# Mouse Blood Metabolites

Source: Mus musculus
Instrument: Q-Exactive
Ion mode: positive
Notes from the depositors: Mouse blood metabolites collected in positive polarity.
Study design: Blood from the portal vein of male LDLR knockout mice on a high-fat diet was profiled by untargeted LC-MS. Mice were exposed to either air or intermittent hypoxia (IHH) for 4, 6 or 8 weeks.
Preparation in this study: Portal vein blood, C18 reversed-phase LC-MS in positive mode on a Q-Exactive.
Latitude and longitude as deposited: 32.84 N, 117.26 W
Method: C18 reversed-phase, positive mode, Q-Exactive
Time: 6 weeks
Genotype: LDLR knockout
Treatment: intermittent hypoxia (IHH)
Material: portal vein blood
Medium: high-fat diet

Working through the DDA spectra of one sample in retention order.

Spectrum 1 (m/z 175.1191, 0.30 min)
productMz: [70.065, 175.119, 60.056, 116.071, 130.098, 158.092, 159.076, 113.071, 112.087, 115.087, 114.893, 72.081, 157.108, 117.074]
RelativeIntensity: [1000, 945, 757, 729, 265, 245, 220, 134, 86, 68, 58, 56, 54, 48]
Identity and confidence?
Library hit: Arginine; C6H14N4O2; [M+H]+; N=C(N)NCCCC(N)C(=O)O. No standard was run, so an isomer is possible. Belongs to Carboxylic acids and derivatives.
Peaks: m/z 175.119 precursor | m/z 158.092 C6H12N3O2+ (loss of NH3) | m/z 157.108 C6H13N4O+ (loss of H2O) | m/z 130.098 C5H12N3O+ (loss of CH3NO) | m/z 116.071 C5H10NO2+ (loss of CH5N3) | m/z 115.087 C5H11N2O+ (loss of CH4N2O) | m/z 113.071 C5H9N2O+ (loss of CH6N2O) | m/z 112.087 C5H10N3+ (loss of CH5NO2) | m/z 72.081 C4H10N+ | m/z 70.065 C4H8N+

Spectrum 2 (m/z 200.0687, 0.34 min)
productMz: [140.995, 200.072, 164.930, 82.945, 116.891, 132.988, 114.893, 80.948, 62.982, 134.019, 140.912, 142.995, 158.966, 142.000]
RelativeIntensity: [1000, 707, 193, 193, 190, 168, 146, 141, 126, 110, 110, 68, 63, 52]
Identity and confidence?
No annotation.

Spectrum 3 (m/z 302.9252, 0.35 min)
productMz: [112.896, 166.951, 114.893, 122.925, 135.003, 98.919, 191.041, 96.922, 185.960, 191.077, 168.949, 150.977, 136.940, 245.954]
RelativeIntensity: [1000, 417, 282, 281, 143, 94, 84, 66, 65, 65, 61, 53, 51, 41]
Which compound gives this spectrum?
No confident match or formula.

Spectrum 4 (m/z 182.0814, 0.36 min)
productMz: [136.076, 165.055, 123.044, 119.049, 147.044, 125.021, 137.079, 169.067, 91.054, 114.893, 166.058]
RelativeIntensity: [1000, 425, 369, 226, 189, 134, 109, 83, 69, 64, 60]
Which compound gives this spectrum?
Level 2: Tyrosine | C9H11NO3 | [M+H]+ | NC(Cc1ccc(O)cc1)C(=O)O No standard was run, so an isomer is possible. (Carboxylic acids and derivatives).
Peaks: m/z 165.055 C9H9O3+ (loss of NH3) | m/z 147.044 C9H7O2+ (loss of H2O + NH3) | m/z 136.076 C8H10NO+ (loss of CH2O2) | m/z 123.044 C7H7O2+ (loss of C2H5NO) | m/z 119.049 C8H7O+ (loss of CH5NO2) | m/z 91.054 C7H7+ (loss of C2H5NO3)

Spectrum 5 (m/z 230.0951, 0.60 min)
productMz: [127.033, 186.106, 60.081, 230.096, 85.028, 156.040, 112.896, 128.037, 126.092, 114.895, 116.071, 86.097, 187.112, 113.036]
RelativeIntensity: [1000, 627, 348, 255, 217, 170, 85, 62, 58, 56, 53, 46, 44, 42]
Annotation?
The ion is C9H16N3O2S+. Likely class: Carboxylic acids and derivatives. (p = 1.00).
Peaks: m/z 230.096 precursor | m/z 186.106 C8H16N3S+ (loss of CO2) | m/z 127.033 C5H7N2S+ | m/z 126.092 C7H12NO+ | m/z 116.071 C5H10NO2+ | m/z 113.036 C4H5N2O2+ | m/z 86.097 C5H12N+ | m/z 85.028 C4H5O2+ | m/z 60.081 C3H10N+

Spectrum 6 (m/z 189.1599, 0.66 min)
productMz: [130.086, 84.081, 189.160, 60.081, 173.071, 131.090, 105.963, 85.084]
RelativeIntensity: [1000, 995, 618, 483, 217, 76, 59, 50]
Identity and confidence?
[M+H]+, C9H20N2O2, C(CCC[N+](C)(C)C)C(N)C(=O)[O-], Nepsilon,nepsilon,nepsilon-trimethyllysine [level 2]. (Organic acids and derivatives > Carboxylic acids and derivatives).
Peaks: m/z 189.160 precursor | m/z 130.086 C6H12NO2+ (loss of C3H9N) | m/z 84.081 C5H10N+ | m/z 60.081 C3H10N+ protonated trimethylamine

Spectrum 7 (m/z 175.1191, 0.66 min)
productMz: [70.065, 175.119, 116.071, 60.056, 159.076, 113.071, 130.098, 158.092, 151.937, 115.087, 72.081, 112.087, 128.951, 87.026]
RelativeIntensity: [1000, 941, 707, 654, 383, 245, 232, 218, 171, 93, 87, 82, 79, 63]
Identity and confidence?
Tentative: Arginine (C6H14N4O2, [M+H]+), N=C(N)NCCCC(N)C(=O)O, or a close isomer. (Organic acids and derivatives > Carboxylic acids and derivatives).
Peaks: m/z 175.119 precursor | m/z 158.092 C6H12N3O2+ (loss of NH3) | m/z 130.098 C5H12N3O+ (loss of CH3NO) | m/z 116.071 C5H10NO2+ (loss of CH5N3) | m/z 115.087 C5H11N2O+ (loss of CH4N2O) | m/z 113.071 C5H9N2O+ (loss of CH6N2O) | m/z 112.087 C5H10N3+ (loss of CH5NO2) | m/z 72.081 C4H10N+ | m/z 70.065 C4H8N+

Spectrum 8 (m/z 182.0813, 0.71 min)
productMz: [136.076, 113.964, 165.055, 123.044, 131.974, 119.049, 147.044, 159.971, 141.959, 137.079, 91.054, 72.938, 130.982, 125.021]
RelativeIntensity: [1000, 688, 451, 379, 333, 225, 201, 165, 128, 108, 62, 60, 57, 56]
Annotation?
Best structure, with high confidence: Tyrosine, NC(Cc1ccc(O)cc1)C(=O)O (C9H11NO3, [M+H]+). Likely class: Carboxylic acids and derivatives. (p = 0.94).
Ranked candidates for C9H11NO3 [M+H]+: Tyrosine, NC(Cc1ccc(O)cc1)C(=O)O: 0.94 | other: 0.06
Peaks: m/z 165.055 C9H9O3+ (loss of NH3) | m/z 147.044 C9H7O2+ (loss of H2O + NH3) | m/z 136.076 C8H10NO+ tyrosine immonium | m/z 123.044 C7H7O2+ (loss of C2H5NO) | m/z 119.049 C8H7O+ (loss of CH5NO2) | m/z 91.054 C7H7+ benzyl/tropylium

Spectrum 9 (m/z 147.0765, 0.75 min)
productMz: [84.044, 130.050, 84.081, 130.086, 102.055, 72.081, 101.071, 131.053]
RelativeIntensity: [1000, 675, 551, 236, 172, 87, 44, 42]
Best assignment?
Best structure, with high confidence: Glutamine, NC(=O)CCC(N)C(=O)O (C5H10N2O3, [M+H]+). Likely class: Carboxylic acids and derivatives. (p = 0.92).
Ranked candidates for C5H10N2O3 [M+H]+: Glutamine, NC(=O)CCC(N)C(=O)O: 0.92 | other: 0.08
Peaks: m/z 130.050 C5H8NO3+ (loss of NH3) | m/z 102.055 C4H8NO2+ (loss of CH3NO) | m/z 101.071 C4H9N2O+ (loss of CH2O2) | m/z 84.044 C4H6NO+ (loss of CH5NO2) | m/z 72.081 C4H10N+ (loss of CHNO3)

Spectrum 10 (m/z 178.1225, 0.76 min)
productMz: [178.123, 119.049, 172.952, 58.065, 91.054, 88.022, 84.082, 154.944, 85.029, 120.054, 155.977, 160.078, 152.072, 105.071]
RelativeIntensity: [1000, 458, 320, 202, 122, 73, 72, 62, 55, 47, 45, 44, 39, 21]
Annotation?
The ion is C11H16NO+. Likely class: Benzene and substituted derivatives. (p = 0.99).
Ranked candidates for C11H16NO [M]+: (2-formylphenyl)methyl-trimethylazanium, C[N+](C)(C)Cc1ccccc1C=O: 0.28 | (3-formylphenyl)methyl-trimethylazanium, C[N+](C)(C)Cc1cccc(C=O)c1: 0.22 | trimethyl(phenacyl)azanium, C[N+](C)(C)CC(=O)c1ccccc1: 0.10 | other: 0.40
Peaks: m/z 178.123 precursor | m/z 119.049 C8H7O+ (loss of C3H9N) | m/z 105.071 C8H9+ (loss of C3H7NO) | m/z 91.054 C7H7+ (loss of C4H9NO) | m/z 84.082 C5H10N+ (loss of C6H6O) | m/z 58.065 C3H8N+

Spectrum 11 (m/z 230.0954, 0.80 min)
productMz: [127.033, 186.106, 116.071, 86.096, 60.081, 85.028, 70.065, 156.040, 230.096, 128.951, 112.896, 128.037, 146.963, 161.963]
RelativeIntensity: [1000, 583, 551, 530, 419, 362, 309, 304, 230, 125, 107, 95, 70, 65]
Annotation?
The ion is C9H16N3O2S+. Likely class: Carboxylic acids and derivatives. (p = 1.00).
Peaks: m/z 230.096 precursor | m/z 186.106 C8H16N3S+ (loss of CO2) | m/z 127.033 C5H7N2S+ | m/z 116.071 C5H10NO2+ | m/z 86.096 C5H12N+ | m/z 85.028 C4H5O2+ | m/z 70.065 C4H8N+ | m/z 60.081 C3H10N+

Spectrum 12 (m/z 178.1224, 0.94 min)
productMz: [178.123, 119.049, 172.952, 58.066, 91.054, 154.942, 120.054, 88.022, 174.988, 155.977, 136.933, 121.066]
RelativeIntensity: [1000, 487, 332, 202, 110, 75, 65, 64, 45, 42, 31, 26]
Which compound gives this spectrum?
The ion is C11H16NO+. Likely class: Benzene and substituted derivatives. (p = 0.99).
Ranked candidates for C11H16NO [M]+: (2-formylphenyl)methyl-trimethylazanium, C[N+](C)(C)Cc1ccccc1C=O: 0.28 | (3-formylphenyl)methyl-trimethylazanium, C[N+](C)(C)Cc1cccc(C=O)c1: 0.22 | trimethyl(phenacyl)azanium, C[N+](C)(C)CC(=O)c1ccccc1: 0.10 | other: 0.40
Peaks: m/z 178.123 precursor | m/z 121.066 C8H9O+ (loss of C3H7N) | m/z 119.049 C8H7O+ (loss of C3H9N) | m/z 91.054 C7H7+ (loss of C4H9NO) | m/z 58.066 C3H8N+

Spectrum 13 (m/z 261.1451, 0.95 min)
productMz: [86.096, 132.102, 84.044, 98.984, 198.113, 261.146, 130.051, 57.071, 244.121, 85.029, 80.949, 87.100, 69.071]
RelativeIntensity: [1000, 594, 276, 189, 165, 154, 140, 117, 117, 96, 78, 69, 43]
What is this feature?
Tentative: gamma-Glutamylleucine (C11H20N2O5, [M+H]+), CC(C)CC(NC(=O)CCC(N)C(=O)O)C(=O)O, or a close isomer. (Carboxylic acids and derivatives).
Peaks: m/z 261.146 precursor | m/z 198.113 C10H16NO3+ (loss of CH5NO2) | m/z 132.102 C6H14NO2+ | m/z 86.096 C5H12N+ | m/z 84.044 C4H6NO+

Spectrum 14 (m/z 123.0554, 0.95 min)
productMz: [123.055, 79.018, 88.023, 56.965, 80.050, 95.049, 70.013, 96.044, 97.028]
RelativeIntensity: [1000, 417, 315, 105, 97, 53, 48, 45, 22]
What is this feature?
Likely formula C6H6N2O ([M+H]+, ion C6H7N2O+). Likely class: Pyridines and derivatives. (p = 0.96).
Ranked candidates for C6H6N2O [M+H]+: Nicotinamide, NC(=O)c1cccnc1: 0.36 | other: 0.64
Peaks: m/z 123.055 precursor | m/z 96.044 C5H6NO+ (loss of HCN) | m/z 80.050 C5H6N+ (loss of HNCO) | m/z 79.018 C5H3O+ (loss of CH4N2)

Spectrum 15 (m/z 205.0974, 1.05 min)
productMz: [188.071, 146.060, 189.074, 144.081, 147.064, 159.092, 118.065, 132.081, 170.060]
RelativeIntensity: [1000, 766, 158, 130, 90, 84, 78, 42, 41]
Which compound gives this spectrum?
[M+H]+, C11H12N2O2, NC(Cc1c[nH]c2ccccc12)C(=O)O, Tryptophan [level 2] The isomer O=C(O)CNCc1c[nH]c2ccccc12 fits about as well. (Organoheterocyclic compounds / Indoles and derivatives).
Peaks: m/z 188.071 C11H10NO2+ (loss of NH3) | m/z 170.060 C11H8NO+ (loss of H2O + NH3) | m/z 159.092 C10H11N2+ (loss of CH2O2) | m/z 146.060 C9H8NO+ (loss of C2H5NO) | m/z 144.081 C10H10N+ (loss of CH3NO2) | m/z 132.081 C9H10N+ (loss of C2H3NO2) | m/z 118.065 C8H8N+ (loss of C3H5NO2)

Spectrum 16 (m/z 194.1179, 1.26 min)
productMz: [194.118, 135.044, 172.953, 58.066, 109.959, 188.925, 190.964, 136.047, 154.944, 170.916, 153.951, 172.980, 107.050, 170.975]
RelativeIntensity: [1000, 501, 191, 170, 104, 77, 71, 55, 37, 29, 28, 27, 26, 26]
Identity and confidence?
The ion is C11H16NO2+. (p = 0.99).
Peaks: m/z 194.118 precursor | m/z 135.044 C8H7O2+ (loss of C3H9N) | m/z 107.050 C7H7O+ (loss of C4H9NO) | m/z 58.066 C3H8N+

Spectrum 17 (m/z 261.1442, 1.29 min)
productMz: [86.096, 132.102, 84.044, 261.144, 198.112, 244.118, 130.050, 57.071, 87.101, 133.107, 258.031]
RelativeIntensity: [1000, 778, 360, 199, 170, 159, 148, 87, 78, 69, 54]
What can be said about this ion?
gamma-Glutamylleucine, C11H20N2O5, [M+H]+, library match (level 2). SMILES CC(C)CC(NC(=O)CCC(N)C(=O)O)C(=O)O No standard was run, so an isomer is possible. Class: Carboxylic acids and derivatives.
Peaks: m/z 261.144 precursor | m/z 244.118 C11H18NO5+ (loss of NH3) | m/z 198.112 C10H16NO3+ (loss of CH5NO2) | m/z 132.102 C6H14NO2+ | m/z 130.050 C5H8NO3+ | m/z 86.096 C5H12N+ | m/z 84.044 C4H6NO+

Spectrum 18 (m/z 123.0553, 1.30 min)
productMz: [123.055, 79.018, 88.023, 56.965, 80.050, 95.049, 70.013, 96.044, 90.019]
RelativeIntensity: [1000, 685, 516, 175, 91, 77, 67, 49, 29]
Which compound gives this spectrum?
Likely formula C6H6N2O ([M+H]+, ion C6H7N2O+). Likely class: Pyridines and derivatives. (p = 0.97).
Ranked candidates for C6H6N2O [M+H]+: Nicotinamide, NC(=O)c1cccnc1: 0.36 | other: 0.64
Peaks: m/z 123.055 precursor | m/z 96.044 C5H6NO+ (loss of HCN) | m/z 80.050 C5H6N+ (loss of HNCO) | m/z 79.018 C5H3O+ (loss of CH4N2)

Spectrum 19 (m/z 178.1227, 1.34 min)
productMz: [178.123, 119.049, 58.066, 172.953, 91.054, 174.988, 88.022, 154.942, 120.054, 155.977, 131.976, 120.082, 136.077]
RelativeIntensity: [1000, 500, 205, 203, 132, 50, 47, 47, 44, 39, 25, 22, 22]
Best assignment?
The ion is C11H16NO+. Likely class: Benzene and substituted derivatives. (p = 0.99).
Ranked candidates for C11H16NO [M]+: (2-formylphenyl)methyl-trimethylazanium, C[N+](C)(C)Cc1ccccc1C=O: 0.28 | (3-formylphenyl)methyl-trimethylazanium, C[N+](C)(C)Cc1cccc(C=O)c1: 0.22 | trimethyl(phenacyl)azanium, C[N+](C)(C)CC(=O)c1ccccc1: 0.10 | other: 0.40
Peaks: m/z 178.123 precursor | m/z 119.049 C8H7O+ (loss of C3H9N) | m/z 91.054 C7H7+ (loss of C4H9NO) | m/z 58.066 C3H8N+

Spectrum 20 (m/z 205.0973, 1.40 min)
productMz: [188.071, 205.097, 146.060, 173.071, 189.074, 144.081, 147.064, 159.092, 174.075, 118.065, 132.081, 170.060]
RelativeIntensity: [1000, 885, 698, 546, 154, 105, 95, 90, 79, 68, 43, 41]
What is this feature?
The ion is C11H13N2O2+. Likely class: Indoles and derivatives. (p = 1.00).
Peaks: m/z 205.097 precursor | m/z 188.071 C11H10NO2+ (loss of NH3) | m/z 173.071 C10H9N2O+ (loss of CH4O) | m/z 170.060 C11H8NO+ (loss of H2O + NH3) | m/z 159.092 C10H11N2+ (loss of CH2O2) | m/z 146.060 C9H8NO+ (loss of C2H5NO) | m/z 144.081 C10H10N+ (loss of CH3NO2) | m/z 132.081 C9H10N+ (loss of C2H3NO2) | m/z 118.065 C8H8N+ (loss of C3H5NO2)

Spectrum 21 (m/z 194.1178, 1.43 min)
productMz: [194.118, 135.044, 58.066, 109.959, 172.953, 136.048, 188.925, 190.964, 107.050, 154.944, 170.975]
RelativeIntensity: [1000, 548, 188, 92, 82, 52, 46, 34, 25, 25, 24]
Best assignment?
The ion is C11H16NO2+. (p = 0.99).
Ranked candidates for C11H16NO2 [M]+: (4-carboxyphenyl)methyl-trimethylazanium, C[N+](C)(C)Cc1ccc(C(=O)O)cc1: 0.15 | C[N+](C)(C)CC(=O)c1ccc(O)cc1 (in silico): 0.07 | other: 0.78
Peaks: m/z 194.118 precursor | m/z 135.044 C8H7O2+ (loss of C3H9N) | m/z 107.050 C7H7O+ (loss of C4H9NO) | m/z 58.066 C3H8N+

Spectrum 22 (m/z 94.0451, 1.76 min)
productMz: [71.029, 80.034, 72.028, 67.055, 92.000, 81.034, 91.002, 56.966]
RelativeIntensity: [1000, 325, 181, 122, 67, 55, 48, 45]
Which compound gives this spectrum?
No confident match or formula.

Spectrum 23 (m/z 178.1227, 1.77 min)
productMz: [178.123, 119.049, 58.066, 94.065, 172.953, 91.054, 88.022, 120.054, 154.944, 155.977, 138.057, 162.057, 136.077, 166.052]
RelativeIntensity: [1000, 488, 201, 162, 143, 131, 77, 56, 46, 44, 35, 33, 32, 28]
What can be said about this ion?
The ion is C11H16NO+. Likely class: Benzene and substituted derivatives. (p = 0.99).
Ranked candidates for C11H16NO [M]+: (2-formylphenyl)methyl-trimethylazanium, C[N+](C)(C)Cc1ccccc1C=O: 0.28 | (3-formylphenyl)methyl-trimethylazanium, C[N+](C)(C)Cc1cccc(C=O)c1: 0.22 | trimethyl(phenacyl)azanium, C[N+](C)(C)CC(=O)c1ccccc1: 0.10 | other: 0.40
Peaks: m/z 178.123 precursor | m/z 136.077 C8H10NO+ (loss of C3H6) | m/z 119.049 C8H7O+ (loss of C3H9N) | m/z 94.065 C6H8N+ (loss of C5H8O) | m/z 91.054 C7H7+ (loss of C4H9NO) | m/z 58.066 C3H8N+

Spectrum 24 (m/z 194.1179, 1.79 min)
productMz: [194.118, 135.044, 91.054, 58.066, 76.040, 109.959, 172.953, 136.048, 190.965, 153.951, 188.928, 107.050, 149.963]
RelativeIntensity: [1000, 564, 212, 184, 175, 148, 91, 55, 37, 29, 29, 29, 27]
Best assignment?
The ion is C11H16NO2+. (p = 1.00).
Peaks: m/z 194.118 precursor | m/z 135.044 C8H7O2+ (loss of C3H9N) | m/z 107.050 C7H7O+ (loss of C4H9NO) | m/z 91.054 C7H7+ | m/z 76.040 C2H6NO2+ | m/z 58.066 C3H8N+

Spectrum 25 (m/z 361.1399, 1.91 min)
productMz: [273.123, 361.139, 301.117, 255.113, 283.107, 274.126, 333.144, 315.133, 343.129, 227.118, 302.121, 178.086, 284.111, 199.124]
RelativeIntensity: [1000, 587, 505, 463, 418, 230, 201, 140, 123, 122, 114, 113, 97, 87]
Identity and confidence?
Likely formula C18H20N2O6 ([M+H]+, ion C18H21N2O6+). (p = 0.97).
Ranked candidates for C18H20N2O6 [M+H]+: CC1=C(CCC(=O)O)C(=Cc2[nH]c(C=O)c(C)c2CCC(=O)O)NC1=O (in silico): 0.09 | Cc1c(-c2[nH]c(C=O)c(CCC(=O)O)c2C)[nH]c(C=O)c1CCC(=O)O (in silico): 0.03 | Cc1c(C=O)[nH]c(-c2[nH]c(C=O)c(C)c2CCC(=O)O)c1CCC(=O)O (in silico): 0.03 | other: 0.85
Peaks: m/z 361.139 precursor | m/z 343.129 C18H19N2O5+ (loss of H2O) | m/z 333.144 C17H21N2O5+ (loss of CO) | m/z 315.133 C17H19N2O4+ (loss of CH2O2) | m/z 301.117 C16H17N2O4+ (loss of C2H4O2) | m/z 283.107 C16H15N2O3+ (loss of C2H6O3) | m/z 273.123 C15H17N2O3+ (loss of C3H4O3) | m/z 255.113 C15H15N2O2+ | m/z 227.118 C14H15N2O+ | m/z 199.124 C13H15N2+ | m/z 178.086 C10H12NO2+

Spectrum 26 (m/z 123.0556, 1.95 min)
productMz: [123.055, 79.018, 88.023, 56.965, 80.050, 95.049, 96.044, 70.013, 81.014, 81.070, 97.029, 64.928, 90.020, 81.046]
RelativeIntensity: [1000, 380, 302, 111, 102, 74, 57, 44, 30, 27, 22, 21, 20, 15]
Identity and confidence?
Likely formula C6H6N2O ([M+H]+, ion C6H7N2O+). Likely class: Pyridines and derivatives. (p = 0.95).
Ranked candidates for C6H6N2O [M+H]+: Nicotinamide, NC(=O)c1cccnc1: 0.35 | other: 0.65
Peaks: m/z 123.055 precursor | m/z 96.044 C5H6NO+ (loss of HCN) | m/z 81.046 C4H5N2+ (loss of C2H2O) | m/z 80.050 C5H6N+ (loss of HNCO) | m/z 79.018 C5H3O+ (loss of CH4N2)

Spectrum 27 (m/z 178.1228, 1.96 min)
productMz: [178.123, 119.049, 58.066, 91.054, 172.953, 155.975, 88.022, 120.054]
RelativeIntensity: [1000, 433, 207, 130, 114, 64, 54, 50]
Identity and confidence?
The ion is C11H16NO+. (p = 1.00).
Ranked candidates for C11H16NO [M]+: (3-formylphenyl)methyl-trimethylazanium, C[N+](C)(C)Cc1cccc(C=O)c1: 0.34 | (2-formylphenyl)methyl-trimethylazanium, C[N+](C)(C)Cc1ccccc1C=O: 0.27 | trimethyl(phenacyl)azanium, C[N+](C)(C)CC(=O)c1ccccc1: 0.16 | (4-formylphenyl)methyl-trimethylazanium, C[N+](C)(C)Cc1ccc(C=O)cc1: 0.04 | other: 0.19
Peaks: m/z 178.123 precursor | m/z 119.049 C8H7O+ (loss of C3H9N) | m/z 91.054 C7H7+ (loss of C4H9NO) | m/z 58.066 C3H8N+

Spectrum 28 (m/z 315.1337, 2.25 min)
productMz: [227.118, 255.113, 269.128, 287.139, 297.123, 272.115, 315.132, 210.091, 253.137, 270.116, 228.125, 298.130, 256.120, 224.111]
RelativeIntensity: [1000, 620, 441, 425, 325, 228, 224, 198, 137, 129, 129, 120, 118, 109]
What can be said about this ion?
Likely formula C17H18N2O4 ([M+H]+, ion C17H19N2O4+). Likely class: Tetrapyrroles and derivatives. (p = 0.95).
Ranked candidates for C17H18N2O4 [M+H]+: C=CC1=C(C)C(=O)NC1=Cc1[nH]c(C=O)c(CCC(=O)O)c1C: 0.18 | C=CC1=C(C)C(=Cc2[nH]c(C=O)c(CCC(=O)O)c2C)NC1=O: 0.09 | other: 0.73
Peaks: m/z 315.132 precursor | m/z 298.130 C17H18N2O3+• | m/z 297.123 C17H17N2O3+ (loss of H2O) | m/z 287.139 C16H19N2O3+ (loss of CO) | m/z 272.115 C15H16N2O3+• | m/z 269.128 C16H17N2O2+ (loss of CH2O2) | m/z 256.120 C15H16N2O2+• | m/z 255.113 C15H15N2O2+ (loss of C2H4O2) | m/z 228.125 C14H16N2O+• | m/z 227.118 C14H15N2O+ (loss of C3H4O3) | m/z 210.091 C14H12NO+

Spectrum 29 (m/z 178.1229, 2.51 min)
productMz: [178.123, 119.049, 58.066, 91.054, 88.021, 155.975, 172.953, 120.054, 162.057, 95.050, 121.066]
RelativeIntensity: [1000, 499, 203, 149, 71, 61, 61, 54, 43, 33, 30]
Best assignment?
The ion is C11H16NO+. (p = 1.00).
Ranked candidates for C11H16NO [M]+: (3-formylphenyl)methyl-trimethylazanium, C[N+](C)(C)Cc1cccc(C=O)c1: 0.34 | (2-formylphenyl)methyl-trimethylazanium, C[N+](C)(C)Cc1ccccc1C=O: 0.27 | trimethyl(phenacyl)azanium, C[N+](C)(C)CC(=O)c1ccccc1: 0.16 | (4-formylphenyl)methyl-trimethylazanium, C[N+](C)(C)Cc1ccc(C=O)cc1: 0.04 | other: 0.19
Peaks: m/z 178.123 precursor | m/z 121.066 C8H9O+ (loss of C3H7N) | m/z 119.049 C8H7O+ (loss of C3H9N) | m/z 95.050 C6H7O+ (loss of C5H9N) | m/z 91.054 C7H7+ (loss of C4H9NO) | m/z 58.066 C3H8N+

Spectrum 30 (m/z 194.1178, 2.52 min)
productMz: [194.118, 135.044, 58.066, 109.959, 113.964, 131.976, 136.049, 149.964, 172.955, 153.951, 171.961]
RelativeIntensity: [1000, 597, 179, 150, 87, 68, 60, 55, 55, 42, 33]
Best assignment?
The ion is C11H16NO2+. (p = 0.92).
Ranked candidates for C11H16NO2 [M]+: (4-carboxyphenyl)methyl-trimethylazanium, C[N+](C)(C)Cc1ccc(C(=O)O)cc1: 0.22 | (3-carboxyphenyl)methyl-trimethylazanium, C[N+](C)(C)Cc1cccc(C(=O)O)c1: 0.06 | other: 0.72
Peaks: m/z 194.118 precursor | m/z 135.044 C8H7O2+ (loss of C3H9N) | m/z 58.066 C3H8N+

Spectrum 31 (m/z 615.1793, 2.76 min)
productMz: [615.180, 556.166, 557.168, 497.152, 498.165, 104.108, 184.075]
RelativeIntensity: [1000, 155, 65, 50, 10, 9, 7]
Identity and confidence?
Unknown.

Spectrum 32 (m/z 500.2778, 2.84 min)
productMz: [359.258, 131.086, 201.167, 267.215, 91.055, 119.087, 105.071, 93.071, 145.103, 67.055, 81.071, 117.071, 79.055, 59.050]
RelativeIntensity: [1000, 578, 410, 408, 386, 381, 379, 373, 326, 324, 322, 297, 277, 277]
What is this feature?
Lipid: LPE 20:5 (C25H42NO7P, [M+H]+).
Peaks: m/z 359.258 C23H35O3+ | m/z 131.086 C10H11+ | m/z 117.071 C9H9+ | m/z 105.071 C8H9+ | m/z 93.071 C7H9+ | m/z 91.055 C7H7+ | m/z 81.071 C6H9+ | m/z 79.055 C6H7+ | m/z 67.055 C5H7+ | m/z 59.050 C3H7O+

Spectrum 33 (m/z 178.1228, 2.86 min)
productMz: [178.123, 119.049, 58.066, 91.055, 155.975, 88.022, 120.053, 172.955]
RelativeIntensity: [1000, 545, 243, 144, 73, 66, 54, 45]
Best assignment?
The ion is C11H16NO+. (p = 1.00).
Ranked candidates for C11H16NO [M]+: (3-formylphenyl)methyl-trimethylazanium, C[N+](C)(C)Cc1cccc(C=O)c1: 0.34 | (2-formylphenyl)methyl-trimethylazanium, C[N+](C)(C)Cc1ccccc1C=O: 0.27 | trimethyl(phenacyl)azanium, C[N+](C)(C)CC(=O)c1ccccc1: 0.16 | (4-formylphenyl)methyl-trimethylazanium, C[N+](C)(C)Cc1ccc(C=O)cc1: 0.04 | other: 0.19
Peaks: m/z 178.123 precursor | m/z 119.049 C8H7O+ (loss of C3H9N) | m/z 91.055 C7H7+ (loss of C4H9NO) | m/z 58.066 C3H8N+
